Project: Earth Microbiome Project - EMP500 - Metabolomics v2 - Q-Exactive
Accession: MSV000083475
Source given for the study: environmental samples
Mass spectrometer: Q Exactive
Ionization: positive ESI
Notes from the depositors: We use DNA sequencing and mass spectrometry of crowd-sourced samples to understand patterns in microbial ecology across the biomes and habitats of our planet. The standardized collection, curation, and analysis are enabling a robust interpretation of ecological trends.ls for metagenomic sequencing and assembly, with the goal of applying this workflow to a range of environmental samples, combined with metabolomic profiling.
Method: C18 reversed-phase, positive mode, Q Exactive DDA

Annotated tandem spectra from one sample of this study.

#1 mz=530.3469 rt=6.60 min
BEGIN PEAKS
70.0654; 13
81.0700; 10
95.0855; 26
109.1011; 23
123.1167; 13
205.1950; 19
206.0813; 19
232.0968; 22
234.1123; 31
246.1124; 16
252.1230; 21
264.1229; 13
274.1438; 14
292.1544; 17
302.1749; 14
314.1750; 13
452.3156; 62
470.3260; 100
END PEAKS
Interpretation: C31H48NO6+; most likely C31H47NO6 as [M+H]+. No structure assigned.
Peaks: 70.0654: C4H8N+; 81.0700: C6H9+; 95.0855: C7H11+; 109.1011: C8H13+; 205.1950: C15H25+; 206.0813: C11H12NO3+; 232.0968: C13H14NO3+; 234.1123: C13H16NO3+; 246.1124: C14H16NO3+; 252.1230: C13H18NO4+; 264.1229: C14H18NO4+; 274.1438: C16H20NO3+; 292.1544: C16H22NO4+; 302.1749: C18H24NO3+; 314.1750: C19H24NO3+; 452.3156: C29H42NO3+ (C2H6O3 lost); 470.3260: C29H44NO4+ (C2H4O2 lost)

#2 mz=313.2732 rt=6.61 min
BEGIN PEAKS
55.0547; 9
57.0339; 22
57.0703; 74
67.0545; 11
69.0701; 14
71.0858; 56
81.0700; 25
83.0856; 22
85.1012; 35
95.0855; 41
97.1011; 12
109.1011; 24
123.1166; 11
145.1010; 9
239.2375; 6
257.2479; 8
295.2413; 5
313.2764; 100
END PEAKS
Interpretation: Not annotated.

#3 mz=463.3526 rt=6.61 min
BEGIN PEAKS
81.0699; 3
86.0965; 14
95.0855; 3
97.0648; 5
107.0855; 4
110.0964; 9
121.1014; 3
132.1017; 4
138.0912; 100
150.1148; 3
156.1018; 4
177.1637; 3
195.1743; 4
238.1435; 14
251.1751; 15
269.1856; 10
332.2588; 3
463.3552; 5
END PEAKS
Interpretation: Ion formula C27H47N2O4+; adduct and structure open. Class: Peptidomimetics.
Peaks: 86.0965: C5H12N+; 97.0648: C6H9O+; 110.0964: C7H12N+; 132.1017: C6H14NO2+; 138.0912: C8H12NO+; 156.1018: C8H14NO2+; 195.1743: C13H23O+; 238.1435: C13H20NO3+; 251.1751: C14H23N2O2+; 269.1856: C14H25N2O3+ (C13H22O lost); 463.3552: C27H47N2O4+ precursor

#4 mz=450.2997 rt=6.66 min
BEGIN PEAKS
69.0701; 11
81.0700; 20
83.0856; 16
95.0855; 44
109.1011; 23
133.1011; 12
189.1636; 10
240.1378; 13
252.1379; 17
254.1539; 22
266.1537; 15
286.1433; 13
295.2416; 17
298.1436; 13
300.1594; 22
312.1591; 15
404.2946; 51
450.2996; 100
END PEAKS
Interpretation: Ion formula C29H40NO3+; adduct and structure open.
Peaks: 69.0701: C5H9+; 81.0700: C6H9+; 83.0856: C6H11+; 95.0855: C7H11+; 109.1011: C8H13+; 189.1636: C14H21+; 240.1378: C16H18NO+; 252.1379: C17H18NO+ (C12H22O2 lost); 254.1539: C17H20NO+ (C12H20O2 lost); 266.1537: C18H20NO+ (C11H20O2 lost); 286.1433: C17H20NO3+ (C12H20 lost); 295.2416: C22H31+ (C7H9NO3 lost); 298.1436: C18H20NO3+ (C11H20 lost); 300.1594: C18H22NO3+ (C11H18 lost); 312.1591: C19H22NO3+ (C10H18 lost); 404.2946: C28H38NO+ (CH2O2 lost); 450.2996: C29H40NO3+ precursor

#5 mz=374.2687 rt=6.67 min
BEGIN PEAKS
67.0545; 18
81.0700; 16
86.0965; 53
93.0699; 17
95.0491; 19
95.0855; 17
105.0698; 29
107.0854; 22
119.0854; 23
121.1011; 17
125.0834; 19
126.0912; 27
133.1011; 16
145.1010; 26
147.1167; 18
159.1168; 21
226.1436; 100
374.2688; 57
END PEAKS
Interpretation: C23H36NO3+; most likely C23H35NO3 as [M+H]+. No structure assigned.
Peaks: 67.0545: C5H7+; 81.0700: C6H9+; 86.0965: C5H12N+; 93.0699: C7H9+; 95.0491: C6H7O+; 95.0855: C7H11+; 105.0698: C8H9+; 107.0854: C8H11+; 119.0854: C9H11+; 126.0912: C7H12NO+; 145.1010: C11H13+; 147.1167: C11H15+; 159.1168: C12H15+; 226.1436: C12H20NO3+ (C11H16 lost); 374.2688: C23H36NO3+ precursor

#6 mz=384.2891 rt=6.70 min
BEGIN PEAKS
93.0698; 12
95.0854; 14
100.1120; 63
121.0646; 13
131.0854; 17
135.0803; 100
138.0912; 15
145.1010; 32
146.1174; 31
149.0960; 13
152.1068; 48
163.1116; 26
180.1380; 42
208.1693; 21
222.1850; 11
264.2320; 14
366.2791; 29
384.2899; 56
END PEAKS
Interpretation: Ion formula C25H38NO2+; adduct and structure open.
Peaks: 93.0698: C7H9+; 95.0854: C7H11+; 100.1120: C6H14N+; 121.0646: C8H9O+; 131.0854: C10H11+; 135.0803: C9H11O+; 138.0912: C8H12NO+; 145.1010: C11H13+; 146.1174: C7H16NO2+; 149.0960: C10H13O+; 152.1068: C9H14NO+; 163.1116: C11H15O+; 180.1380: C11H18NO+; 208.1693: C13H22NO+ (C12H16O lost); 222.1850: C14H24NO+ (C11H14O lost); 264.2320: C17H30NO+ (C8H8O lost); 366.2791: C25H36NO+ (H2O lost); 384.2899: C25H38NO2+ precursor

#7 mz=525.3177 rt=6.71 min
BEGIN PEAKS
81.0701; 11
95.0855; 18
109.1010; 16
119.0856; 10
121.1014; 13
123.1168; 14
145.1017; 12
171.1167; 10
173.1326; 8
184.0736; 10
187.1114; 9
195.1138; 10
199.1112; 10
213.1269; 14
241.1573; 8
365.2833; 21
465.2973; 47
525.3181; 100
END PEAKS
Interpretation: C30H46NaO6+; most likely C30H46O6 as [M+Na]+. No structure assigned.
Peaks: 81.0701: C6H9+; 95.0855: C7H11+; 109.1010: C8H13+; 119.0856: C9H11+; 145.1017: C11H13+; 171.1167: C13H15+; 173.1326: C13H17+; 184.0736: C9H12O4+•; 187.1114: C13H15O+; 199.1112: C14H15O+; 213.1269: C15H17O+; 365.2833: C26H37O+ (C4H9NaO5 lost); 465.2973: C28H42NaO4+ (C2H4O2 lost); 525.3181: C30H46NaO6+ precursor
Structure candidates for C30H46O6 [M+Na]+, most likely first: CC(=O)OC1CC2C3(C)CCC4C(C)(C)CCCC4(C)C3CC(OC(C)=O)C2(C)C(C=O)C1C(C)=O, p=0.16; other, p=0.84

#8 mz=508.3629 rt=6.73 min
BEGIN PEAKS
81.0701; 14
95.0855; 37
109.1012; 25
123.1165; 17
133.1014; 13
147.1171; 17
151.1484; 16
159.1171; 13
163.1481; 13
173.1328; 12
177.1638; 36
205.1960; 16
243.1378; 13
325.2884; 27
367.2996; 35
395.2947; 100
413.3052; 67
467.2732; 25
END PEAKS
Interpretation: C29H50NO6+; most likely C29H46O6 as [M+NH4]+. No structure assigned.
Peaks: 81.0701: C6H9+; 95.0855: C7H11+; 109.1012: C8H13+; 147.1171: C11H15+; 151.1484: C11H19+; 159.1171: C12H15+; 163.1481: C12H19+; 173.1328: C13H17+; 177.1638: C13H21+; 205.1960: C15H25+; 243.1378: C16H19O2+; 325.2884: C24H37+ (C5H13NO6 lost); 367.2996: C26H39O+ (C3H11NO5 lost); 395.2947: C27H39O2+ (C2H11NO4 lost); 413.3052: C27H41O3+ (C2H9NO3 lost)

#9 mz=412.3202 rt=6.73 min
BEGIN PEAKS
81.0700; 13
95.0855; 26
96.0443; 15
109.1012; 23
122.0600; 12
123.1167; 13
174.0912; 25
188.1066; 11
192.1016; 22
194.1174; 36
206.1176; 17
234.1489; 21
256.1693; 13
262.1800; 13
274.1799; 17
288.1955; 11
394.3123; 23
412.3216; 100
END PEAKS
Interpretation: Ion formula probably C27H42NO2+.
Peaks: 81.0700: C6H9+; 95.0855: C7H11+; 96.0443: C5H6NO+; 109.1012: C8H13+; 122.0600: C7H8NO+; 174.0912: C11H12NO+; 188.1066: C12H14NO+; 192.1016: C11H14NO2+; 194.1174: C11H16NO2+; 206.1176: C12H16NO2+; 234.1489: C14H20NO2+ (C13H22 lost); 256.1693: C17H22NO+ (C10H20O lost); 262.1800: C16H24NO2+ (C11H18 lost); 274.1799: C17H24NO2+ (C10H18 lost); 288.1955: C18H26NO2+ (C9H16 lost); 412.3216: C27H42NO2+ precursor

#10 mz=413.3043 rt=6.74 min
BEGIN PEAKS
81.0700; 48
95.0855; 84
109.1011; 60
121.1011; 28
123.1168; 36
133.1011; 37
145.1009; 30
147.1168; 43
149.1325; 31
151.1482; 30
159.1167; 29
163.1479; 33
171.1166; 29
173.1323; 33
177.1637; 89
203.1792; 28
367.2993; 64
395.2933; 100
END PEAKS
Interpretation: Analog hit: Betulonic acid | C=C(C)C1CCC2(C(=O)O)CCC3(C)C(CCC4C5(C)CCC(=O)C(C)(C)C5CCC43C)C12 | [M+H]+ | delta -42.0470 | -C3H6. (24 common, 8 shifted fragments) That gives C27H40O3 ([M+H]+). Treat the relationship as a lead only. May be an in-source fragment of 8.
Peaks: 81.0700: C6H9+; 95.0855: C7H11+; 109.1011: C8H13+; 145.1009: C11H13+; 147.1168: C11H15+; 149.1325: C11H17+; 159.1167: C12H15+; 163.1479: C12H19+; 171.1166: C13H15+; 173.1323: C13H17+; 177.1637: C13H21+; 203.1792: C15H23+; 367.2993: C26H39O+ (CH2O2 lost); 395.2933: C27H39O2+ (H2O lost)

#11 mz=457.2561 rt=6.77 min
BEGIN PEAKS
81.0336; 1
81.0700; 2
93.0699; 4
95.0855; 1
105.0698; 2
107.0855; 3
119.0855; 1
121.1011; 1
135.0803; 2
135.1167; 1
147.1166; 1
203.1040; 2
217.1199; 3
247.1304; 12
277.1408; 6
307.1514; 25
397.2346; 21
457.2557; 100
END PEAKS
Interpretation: C25H38NaO6+; most likely C25H38O6 as [M+Na]+. No structure assigned.
Peaks: 81.0336: C5H5O+; 81.0700: C6H9+; 93.0699: C7H9+; 95.0855: C7H11+; 105.0698: C8H9+; 107.0855: C8H11+; 119.0855: C9H11+; 135.0803: C9H11O+; 147.1166: C11H15+; 203.1040: C11H16NaO2+; 217.1199: C12H18NaO2+; 247.1304: C13H20NaO3+; 277.1408: C14H22NaO4+ (C11H16O2 lost); 307.1514: C15H24NaO5+ (C10H14O lost); 397.2346: C23H34NaO4+ (C2H4O2 lost); 457.2557: C25H38NaO6+ precursor

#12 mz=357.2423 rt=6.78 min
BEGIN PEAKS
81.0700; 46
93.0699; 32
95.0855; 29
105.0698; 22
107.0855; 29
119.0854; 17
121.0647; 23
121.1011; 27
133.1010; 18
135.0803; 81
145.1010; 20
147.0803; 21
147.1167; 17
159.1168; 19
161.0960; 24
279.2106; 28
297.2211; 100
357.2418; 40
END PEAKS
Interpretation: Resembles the [M+H]+ spectrum of Pregnenolone acetate (CC(=O)OC1CCC2(C)C(=CCC3C2CCC2(C)C(C(C)=O)CCC32)C1, m/z 359.2581); the precursor differs by -H2. 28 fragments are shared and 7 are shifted. Likely C23H32O3, observed as [M+H]+. Treat the relationship as a lead only.
Peaks: 81.0700: C6H9+; 93.0699: C7H9+; 95.0855: C7H11+; 105.0698: C8H9+; 107.0855: C8H11+; 119.0854: C9H11+; 145.1010: C11H13+; 147.1167: C11H15+; 159.1168: C12H15+ (C11H18O3 lost); 279.2106: C21H27+ (C2H6O3 lost); 297.2211: C21H29O+ (C2H4O2 lost); 357.2418: C23H33O3+ precursor

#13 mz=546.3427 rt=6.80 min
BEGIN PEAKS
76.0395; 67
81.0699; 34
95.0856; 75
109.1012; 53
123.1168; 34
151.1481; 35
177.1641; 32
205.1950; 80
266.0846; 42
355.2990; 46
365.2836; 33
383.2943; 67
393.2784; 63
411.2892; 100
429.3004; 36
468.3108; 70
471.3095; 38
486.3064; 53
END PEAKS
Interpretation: C31H48NO7+; most likely C31H47NO7 as [M+H]+. No structure assigned.
Peaks: 76.0395: C2H6NO2+; 81.0699: C6H9+; 95.0856: C7H11+; 109.1012: C8H13+; 151.1481: C11H19+; 177.1641: C13H21+; 205.1950: C15H25+; 355.2990: C25H39O+ (C6H9NO6 lost); 365.2836: C26H37O+ (C5H11NO6 lost); 383.2943: C26H39O2+ (C5H9NO5 lost); 393.2784: C27H37O2+ (C4H11NO5 lost); 411.2892: C27H39O3+ (C4H9NO4 lost); 429.3004: C27H41O4+ (C4H7NO3 lost); 468.3108: C29H42NO4+ (C2H6O3 lost); 471.3095: C29H43O5+ (C2H5NO2 lost)

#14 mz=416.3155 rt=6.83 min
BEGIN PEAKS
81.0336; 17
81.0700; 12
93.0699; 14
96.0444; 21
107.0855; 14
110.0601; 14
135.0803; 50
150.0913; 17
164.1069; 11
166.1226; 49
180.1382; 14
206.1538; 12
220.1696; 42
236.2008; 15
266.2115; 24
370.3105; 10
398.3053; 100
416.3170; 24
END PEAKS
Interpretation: Ion formula C26H42NO3+; adduct and structure open.
Peaks: 81.0336: C5H5O+; 81.0700: C6H9+; 93.0699: C7H9+; 96.0444: C5H6NO+; 107.0855: C8H11+; 110.0601: C6H8NO+; 135.0803: C9H11O+; 150.0913: C9H12NO+; 164.1069: C10H14NO+; 166.1226: C10H16NO+; 180.1382: C11H18NO+; 206.1538: C13H20NO+; 220.1696: C14H22NO+ (C12H20O2 lost); 236.2008: C15H26NO+ (C11H16O2 lost); 266.2115: C16H28NO2+ (C10H14O lost); 370.3105: C25H40NO+ (CH2O2 lost); 398.3053: C26H40NO2+ (H2O lost); 416.3170: C26H42NO3+ precursor

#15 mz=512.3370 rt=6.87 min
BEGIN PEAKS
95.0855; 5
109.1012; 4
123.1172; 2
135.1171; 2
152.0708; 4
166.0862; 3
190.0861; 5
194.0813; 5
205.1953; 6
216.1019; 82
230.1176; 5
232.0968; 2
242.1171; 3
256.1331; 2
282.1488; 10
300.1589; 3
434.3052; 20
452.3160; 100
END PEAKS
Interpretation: Ion formula C31H46NO5+; adduct and structure open.
Peaks: 95.0855: C7H11+; 109.1012: C8H13+; 152.0708: C8H10NO2+; 190.0861: C11H12NO2+; 194.0813: C10H12NO3+; 205.1953: C15H25+; 216.1019: C13H14NO2+; 230.1176: C14H16NO2+; 282.1488: C18H20NO2+; 434.3052: C29H40NO2+ (C2H6O3 lost); 452.3160: C29H42NO3+ (C2H4O2 lost)

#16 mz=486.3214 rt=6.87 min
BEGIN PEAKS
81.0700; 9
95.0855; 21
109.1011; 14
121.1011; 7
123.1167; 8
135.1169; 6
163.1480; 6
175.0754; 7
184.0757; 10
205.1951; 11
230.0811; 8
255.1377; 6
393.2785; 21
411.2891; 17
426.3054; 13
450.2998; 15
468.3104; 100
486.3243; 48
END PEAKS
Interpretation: Ion formula C29H44NO5+; adduct and structure open.
Peaks: 81.0700: C6H9+; 95.0855: C7H11+; 109.1011: C8H13+; 163.1480: C12H19+; 175.0754: C11H11O2+; 184.0757: C12H10NO+; 205.1951: C15H25+; 230.0811: C13H12NO3+; 255.1377: C17H19O2+; 393.2785: C27H37O2+ (C2H7NO3 lost); 411.2891: C27H39O3+ (C2H5NO2 lost); 450.2998: C29H40NO3+ (2 H2O lost); 468.3104: C29H42NO4+ (H2O lost); 486.3243: C29H44NO5+ precursor

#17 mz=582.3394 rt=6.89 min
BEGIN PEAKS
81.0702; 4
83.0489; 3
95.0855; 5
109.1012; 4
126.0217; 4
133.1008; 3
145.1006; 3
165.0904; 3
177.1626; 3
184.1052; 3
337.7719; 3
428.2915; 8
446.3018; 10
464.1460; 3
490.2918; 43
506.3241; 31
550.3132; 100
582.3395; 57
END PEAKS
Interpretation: No confident match or formula.

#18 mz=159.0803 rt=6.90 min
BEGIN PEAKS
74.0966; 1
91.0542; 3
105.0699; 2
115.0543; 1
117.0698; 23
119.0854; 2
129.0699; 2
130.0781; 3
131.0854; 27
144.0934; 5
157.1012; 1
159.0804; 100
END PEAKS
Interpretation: Ion formula C11H11O+; adduct and structure open.
Peaks: 91.0542: C7H7+ (C4H4O lost); 105.0699: C8H9+ (C3H2O lost); 115.0543: C9H7+ (C2H4O lost); 117.0698: C9H9+ (C2H2O lost); 129.0699: C10H9+ (CH2O lost); 131.0854: C10H11+ (CO lost); 159.0804: C11H11O+ precursor

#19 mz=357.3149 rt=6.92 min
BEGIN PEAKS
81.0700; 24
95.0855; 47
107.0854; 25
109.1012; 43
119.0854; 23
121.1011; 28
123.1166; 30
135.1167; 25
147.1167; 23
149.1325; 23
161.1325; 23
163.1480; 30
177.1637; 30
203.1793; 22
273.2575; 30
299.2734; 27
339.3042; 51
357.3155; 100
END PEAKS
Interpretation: Ion formula C25H41O+; adduct and structure open.
Peaks: 81.0700: C6H9+; 95.0855: C7H11+; 107.0854: C8H11+; 109.1012: C8H13+; 119.0854: C9H11+; 147.1167: C11H15+; 149.1325: C11H17+; 161.1325: C12H17+ (C13H24O lost); 163.1480: C12H19+ (C13H22O lost); 177.1637: C13H21+ (C12H20O lost); 203.1793: C15H23+ (C10H18O lost); 273.2575: C20H33+ (C5H8O lost); 299.2734: C22H35+ (C3H6O lost); 339.3042: C25H39+ (H2O lost); 357.3155: C25H41O+ precursor

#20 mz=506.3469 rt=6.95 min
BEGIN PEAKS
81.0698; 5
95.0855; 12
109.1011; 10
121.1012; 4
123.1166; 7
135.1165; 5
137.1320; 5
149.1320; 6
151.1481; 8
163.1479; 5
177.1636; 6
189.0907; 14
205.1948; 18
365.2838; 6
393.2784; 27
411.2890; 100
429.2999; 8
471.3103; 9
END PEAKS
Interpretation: Ion formula C29H48NO6+; adduct and structure open.
Peaks: 81.0698: C6H9+; 95.0855: C7H11+; 109.1011: C8H13+; 137.1320: C10H17+; 149.1320: C11H17+; 151.1481: C11H19+; 163.1479: C12H19+; 177.1636: C13H21+; 189.0907: C12H13O2+; 205.1948: C15H25+; 365.2838: C26H37O+ (C3H11NO5 lost); 393.2784: C27H37O2+ (C2H11NO4 lost); 411.2890: C27H39O3+ (C2H9NO3 lost); 429.2999: C27H41O4+ (C2H7NO2 lost); 471.3103: C29H43O5+ (H2O + NH3 lost)
